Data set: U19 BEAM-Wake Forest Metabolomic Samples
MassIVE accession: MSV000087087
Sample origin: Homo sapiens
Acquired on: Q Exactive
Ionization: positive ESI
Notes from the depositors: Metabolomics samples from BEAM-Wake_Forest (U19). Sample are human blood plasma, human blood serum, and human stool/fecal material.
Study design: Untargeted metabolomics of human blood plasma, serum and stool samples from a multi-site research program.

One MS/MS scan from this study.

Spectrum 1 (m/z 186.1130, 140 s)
55.055	20 C4H7+
55.935	9
81.070	8 C6H9+
83.049	23 C5H7O+
85.029	59 C4H5O2+
101.060	61 C5H9O2+
109.065	21 C7H9O+
111.044	84 C6H7O2+
111.081	10 C7H11O+
114.055	30 C5H8NO2+
119.975	7
123.081	15 C8H11O+
125.096	10 C8H13O+
126.055	13 C6H8NO2+
128.951	8
129.055	31 C6H9O3+
147.066	8
163.940	13
168.102	100 C9H14NO2+
169.086	7 C9H13O3+
169.106	12
186.113	11 precursor
Interpretation: Best ion formula, uncertain: C9H16NO3+. Estimated probability 0.70.
